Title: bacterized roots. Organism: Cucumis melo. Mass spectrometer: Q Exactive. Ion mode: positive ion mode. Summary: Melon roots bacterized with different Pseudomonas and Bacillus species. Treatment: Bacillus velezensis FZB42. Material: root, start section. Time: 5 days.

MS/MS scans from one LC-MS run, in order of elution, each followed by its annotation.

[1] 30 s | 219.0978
strong (>30%): 90.0550 [C3H8NO2+] 84.0445 [C4H6NO+] 156.0655 [C7H10NO3+ (loss of CH5NO2)] 130.0499 [C5H8NO3+ (loss of C3H7NO2)] 202.0709 [C8H12NO5+ (loss of NH3)]
medium (5-30%): 219.0969 [precursor] 128.0705 [C6H10NO2+ (loss of C2H5NO3)] 172.9526
weak (<5%): 159.0286 150.9912 86.0965 102.0549 [C4H8NO2+ from *CCC(N)C(=O)O]
Which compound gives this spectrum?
Putatively Gamma-Glutamylalanine (C8H14N2O5, [M+H]+): CC(NC(=O)CCC(N)C(=O)O)C(=O)O. Class: Carboxylic acids and derivatives.

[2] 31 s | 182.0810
strong (>30%): 121.0284 [C7H5O2+ (loss of C2H7NO)] 136.0757 [C8H10NO+ (loss of CH2O2)] 165.0546 [C9H9O3+ (loss of NH3)]
medium (5-30%): 123.0440 [C7H7O2+ (loss of C2H5NO)] 119.0491 [C8H7O+ (loss of CH5NO2)] 147.0440 [C9H7O2+ (loss of H2O + NH3)] 182.0811 [precursor]
weak (<5%): 91.0543 88.0216 95.0490
Identity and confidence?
Likely formula C9H11NO3 ([M+H]+, ion C9H12NO3+). (p = 0.95).
Chance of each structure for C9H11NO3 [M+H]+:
  20% 2-aminoethyl 2-hydroxybenzoate, NCCOC(=O)c1ccccc1O
  7% NCCOC(=O)c1ccc(O)cc1 (in silico)
  73% none of these

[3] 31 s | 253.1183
strong (>30%): 107.0491 [C7H7O+] 130.0498 [C5H8NO3+]
medium (5-30%): 147.0763 [C5H11N2O3+] 84.0445 [C4H6NO+] 253.1182 [precursor]
weak (<5%): 101.0709 207.1129
Best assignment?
Likely formula C12H16N2O4 ([M+H]+, ion C12H17N2O4+). Class: Carboxylic acids and derivatives. (p = 0.99).
Chance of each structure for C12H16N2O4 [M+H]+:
  42% NC(CCC(=O)NCc1ccc(O)cc1)C(=O)O
  7% NC(CCC(=O)NCc1ccccc1O)C(=O)O
  51% none of these

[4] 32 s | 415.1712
strong (>30%): 130.0498 [C5H8NO3+] 107.0491 [C7H7O+] 208.0605 [C10H10NO4+] 331.1286 [C17H19N2O5+ (loss of CH8O4)] 379.1499 [C18H23N2O7+ (loss of 2 H2O)] 122.0092 [C2H4NO5+]
medium (5-30%): 86.0601 [C4H8NO+] 238.0711 [C11H12NO5+] 97.0284 [C5H5O2+] 194.0812 [C10H12NO3+] 256.0811 [C11H14NO6+] 81.0337 [C5H5O+] 84.0444 [C4H6NO+] 225.0872 [C10H13N2O4+] 397.1614 [C18H25N2O8+ (loss of H2O)] 111.0441 [C6H7O2+] 164.0708 [C9H10NO2+] 253.1170 361.1399 [C18H21N2O6+ (loss of 3 H2O)] 88.0217 192.0655 [C10H10NO3+] 88.0757 [C4H10NO+] 236.0919 [C12H14NO4+] 147.0760 [C5H11N2O3+] 415.1725 [precursor] 226.0707 [C10H12NO5+] 193.0971 [C10H13N2O2+]
weak (<5%): 162.0549 [C9H8NO2+]
Annotation?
Likely formula C18H26N2O9 ([M+H]+, ion C18H27N2O9+). Class: Carboxylic acids and derivatives. (p = 0.96)

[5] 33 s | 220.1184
strong (>30%): 90.0550 [C3H8NO2+] 202.1073 [C9H16NO4+ (loss of H2O)] 220.1181 [precursor]
medium (5-30%): 184.0968 [C9H14NO3+ (loss of 2 H2O)] 116.0342 [C4H6NO3+ from *C(=O)NCCC(=O)O] 124.0757 [C7H10NO+ (loss of C2H8O4)] 99.0804 122.0270 142.0863 [C7H12NO2+ (loss of C2H6O3)] 103.0753 [C5H11O2+ from *C(O)C(C)(C)CO] 98.0236 [C4H4NO2+] 85.0649 [C5H9O+]
weak (<5%): 174.1126 [C8H16NO3+ (loss of CH2O2)] 95.0491 [C6H7O+] 166.0863 [C9H12NO2+ (loss of 3 H2O)] 160.0970 [C7H14NO3+ from *CNC(=O)C(O)C(C)(C)CO] 86.0965 [C5H12N+] 113.0597 [C6H9O2+] 156.1021 [C8H14NO2+ (loss of CH2O2 + H2O)] 100.0393 [C4H6NO2+]
Annotation?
[M+H]+ of pantothenic acid (C9H17NO5); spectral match. C(O)C(C)(C)C(O)C(=O)NCCC(=O)O. Class: Organic oxygen compounds / Organooxygen compounds.

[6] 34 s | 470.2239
strong (>30%): 131.0703 [C6H11O3+] 470.2242 [precursor]
medium (5-30%): 293.1235 [C12H21O8+] 85.0285 [C4H5O2+] 113.0600 [C6H9O2+] 145.0495 [C6H9O4+] 97.0285 [C5H5O2+] 347.2567
weak (<5%): 179.0492 [C13H7O+]
Which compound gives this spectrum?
Likely formula C19H32O12 ([M+NH4]+, ion C19H36NO12+). (p = 0.72)

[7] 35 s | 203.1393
strong (>30%): 186.1125 [C9H16NO3+ (loss of NH3)] 84.0445 [C4H6NO+] 130.0498 [C5H8NO3+ (loss of C4H11N)]
medium (5-30%): 157.1336 [C8H17N2O+ (loss of CH2O2)] 203.1389 [precursor] 86.0966 [C5H12N+]
weak (<5%): 147.0306 132.1017 146.0267 102.0556
Which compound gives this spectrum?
Likely formula C9H18N2O3 ([M+H]+, ion C9H19N2O3+). Class: Carboxylic acids and derivatives. (p = 0.98)

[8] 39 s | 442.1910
strong (>30%): 131.0703 [C6H11O3+]
medium (5-30%): 113.0597 [C6H9O2+] 85.0285 [C4H5O2+] 145.0496 [C6H9O4+] 293.1230 [C12H21O8+] 97.0285 [C5H5O2+] 127.0391 [C6H7O3+] 146.1175 115.0389 [C5H7O3+] 100.1121
weak (<5%): 163.0600 133.0499 95.0491 109.0284
What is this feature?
Likely formula C17H28O12 ([M+NH4]+, ion C17H32NO12+). (p = 0.99)

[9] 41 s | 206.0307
strong (>30%): 206.0305 [precursor]
medium (5-30%): 88.0216 [C3H6NS+] 102.0913 [C5H12NO+] 188.1284
weak (<5%): 116.0530 [C5H10NS+ (loss of C2H2O2S)] 146.9824 84.0808 [C5H10N+] 115.0552 92.9793 120.0650
What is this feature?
Composition C7H12NO2S2+; not identified further. This ion alone may not settle the call. (p = 0.97)

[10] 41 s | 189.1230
strong (>30%): 86.0965 [C5H12N+] 132.1019 [C6H14NO2+ (loss of C2H3NO)] 143.1179 [C7H15N2O+ (loss of CH2O2)]
weak (<5%): 189.1239 [precursor]
Annotation?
Likely formula C8H16N2O3 ([M+H]+, ion C8H17N2O3+). Class: Carboxylic acids and derivatives. (p = 0.98).
Chance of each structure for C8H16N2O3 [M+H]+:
  16% Gly-Ile, CCC(C)C(NC(=O)CN)C(=O)O
  12% Gly-Leu, CC(C)CC(NC(=O)CN)C(=O)O
  72% none of these

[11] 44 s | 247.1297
strong (>30%): 86.0965 [C5H12N+] 201.1232 [C9H17N2O3+ (loss of CH2O2)] 132.1019 [C6H14NO2+] 88.0394 [C3H6NO2+]
medium (5-30%): 166.0864 [C9H12NO2+ (loss of CH7NO3)] 141.1022 [C7H13N2O+] 187.1078 [C8H15N2O3+ (loss of C2H4O2)] 247.1295 [precursor] 116.0706 [C5H10NO2+] 212.0921 [C10H14NO4+ (loss of H2O + NH3)] 183.1130 [C9H15N2O2+ (loss of CH2O2 + H2O)] 104.0529 184.0967 [C9H14NO3+ (loss of CH5NO2)] 110.0236 [C5H4NO2+] 229.1186 [C10H17N2O4+ (loss of H2O)] 155.1176 [C8H15N2O+ (loss of C2H4O4)] 150.9913 156.1022 [C8H14NO2+ (loss of C2H5NO3)]
weak (<5%): 138.0916 113.1077 [C6H13N2+]
Identity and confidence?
Level 3: C10H18N2O5 | [M+H]+ | aspartylleucine or isomer | CC(C)CC(NC(=O)C(N)CC(=O)O)C(=O)O. Belongs to Carboxylic acids and derivatives.

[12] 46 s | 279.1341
strong (>30%): 136.0757 [C8H10NO+ tyrosine immonium] 116.0706 [C5H10NO2+ from *N1CCCC1C(=O)O]
medium (5-30%): 279.1340 [precursor] 119.0492 [C8H7O+] 91.0542 [C7H7+ benzyl/tropylium] 149.0236 147.0440 [C9H7O2+]
weak (<5%): 262.1071 [C14H16NO4+ (loss of NH3)] 114.0548 [C5H8NO2+ from *N1CCCC1C(=O)O]
Best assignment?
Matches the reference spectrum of tyrosyl-proline. Formula C14H18N2O4, ion [M+H]+, structure c1cc(CC(N)C(=O)N2CCCC2C(=O)O)ccc1O. (Organic acids and derivatives / Carboxylic acids and derivatives)

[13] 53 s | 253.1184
strong (>30%): 107.0491 [C7H7O+] 130.0499 [C5H8NO3+]
medium (5-30%): 124.0757 [C7H10NO+] 84.0445 [C4H6NO+] 147.0762 [C5H11N2O3+] 253.1181 [precursor]
weak (<5%): 236.0917 [C12H14NO4+ (loss of NH3)] 235.1084 190.0861
Which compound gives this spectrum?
Likely formula C12H16N2O4 ([M+H]+, ion C12H17N2O4+). Class: Carboxylic acids and derivatives. (p = 0.99).
Chance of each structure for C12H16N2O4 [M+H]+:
  42% NC(CCC(=O)NCc1ccc(O)cc1)C(=O)O
  7% NC(CCC(=O)NCc1ccccc1O)C(=O)O
  51% none of these

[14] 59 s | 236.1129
strong (>30%): 159.0653 [C7H11O4+ (loss of C2H7NO2)]
medium (5-30%): 142.0499 188.0553 [C7H10NO5+ (loss of C2H8O)] 170.0447 [C7H8NO4+ (loss of C2H10O2)] 190.0531
weak (<5%): 117.0547 191.1175 104.0531
Best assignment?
Composition C9H18NO6+; not identified further. Class: Glycerolipids. (p = 1.00)

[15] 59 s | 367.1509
strong (>30%): 229.0971 [C13H13N2O2+] 188.0706 [C11H10NO2+] 332.1117 [C17H18NO6+ (loss of H2O + NH3)] 349.1382 156.0805 [C11H10N+] 144.0802 [C10H10N+] 146.0604 [C9H8NO+]
medium (5-30%): 276.1222 [C15H18NO4+ (loss of C2H5NO3)] 130.0650 [C9H8N+] 202.0865 [C12H12NO2+] 183.0915 [C12H11N2+] 132.0805 [C9H10N+] 331.1287 258.1124 [C15H16NO3+] 218.0663 [C8H12NO6+] 170.0595 [C11H8NO+] 168.0810 [C12H10N+] 230.0813 [C13H12NO3+] 254.0808 172.0603 [C7H10NO4+] 303.1320
weak (<5%): 271.1076 85.0286 [C4H5O2+] 119.9942 277.9508 102.1245
Annotation?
Tentative: 1-beta-D-Glucopyranosyl-L-tryptophan (C17H22N2O7, [M+H]+), NC(Cc1cn(C2OC(CO)C(O)C(O)C2O)c2ccccc12)C(=O)O, or a close isomer. Compound class: Nucleoside and nucleotide analogues.

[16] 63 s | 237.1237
strong (>30%): 91.0542 [C7H7+] 108.0807 [C7H10N+] 220.0969 [C12H14NO3+ (loss of NH3)]
medium (5-30%): 84.0445 [C4H6NO+] 237.1232 [precursor] 191.1176 [C11H15N2O+ (loss of CH2O2)] 130.0498 [C5H8NO3+]
weak (<5%): 146.0603 172.9536 120.0805 166.0862
What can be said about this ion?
Likely formula C12H16N2O3 ([M+H]+, ion C12H17N2O3+). Class: Carboxylic acids and derivatives. (p = 0.99).
Chance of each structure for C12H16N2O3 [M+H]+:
  22% 2-amino-5-(benzylamino)-5-oxopentanoic acid, NC(CCC(=O)NCc1ccccc1)C(=O)O (in silico)
  78% none of these

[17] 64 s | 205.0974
strong (>30%): 188.0705 [C11H10NO2+ (loss of NH3)] 146.0600 [C9H8NO+ (loss of C2H5NO)]
medium (5-30%): 144.0807 [C10H10N+ (loss of CH3NO2)] 118.0650 [C8H8N+ (loss of C3H5NO2)] 159.0917 [C10H11N2+ (loss of CH2O2)]
weak (<5%): 132.0807 [C9H10N+ (loss of C2H3NO2)] 170.0600 [C11H8NO+ (loss of H2O + NH3)]
What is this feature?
Putatively Tryptophan (C11H12N2O2, [M+H]+): NC(Cc1c[nH]c2ccccc12)C(=O)O Could also be O=C(O)CNCc1c[nH]c2ccccc12. Compound class: Organoheterocyclic compounds > Indoles and derivatives.

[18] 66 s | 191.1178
strong (>30%): 91.0543 [C7H7+] 84.0445 [C4H6NO+] 108.0808 [C7H10N+ (loss of C4H5NO)]
weak (<5%): 191.1175 [precursor] 174.0918
What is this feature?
Likely formula C11H14N2O ([M+H]+, ion C11H15N2O+). (p = 0.98)

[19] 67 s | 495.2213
strong (>30%): 259.1052 [C12H16N2NaO3+] 241.0947 [C12H14N2NaO2+]
medium (5-30%): 152.0318 [C5H7NNaO3+] 214.0840 [C11H13NNaO2+]
weak (<5%): 242.0788
What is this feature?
Composition C24H32N4NaO6+; not identified further. Class: Carboxylic acids and derivatives. (p = 0.97)

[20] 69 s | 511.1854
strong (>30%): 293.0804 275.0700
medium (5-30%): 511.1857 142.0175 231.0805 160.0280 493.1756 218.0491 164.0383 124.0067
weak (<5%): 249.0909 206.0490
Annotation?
Unassigned.

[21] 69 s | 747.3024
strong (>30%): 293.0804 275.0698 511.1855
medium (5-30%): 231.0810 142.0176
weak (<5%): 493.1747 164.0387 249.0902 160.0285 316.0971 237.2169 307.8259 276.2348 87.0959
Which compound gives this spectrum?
No confident match or formula.

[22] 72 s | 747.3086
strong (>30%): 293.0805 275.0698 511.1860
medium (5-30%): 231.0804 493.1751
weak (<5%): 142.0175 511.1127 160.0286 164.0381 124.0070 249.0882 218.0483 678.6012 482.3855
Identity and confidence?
Not annotated.
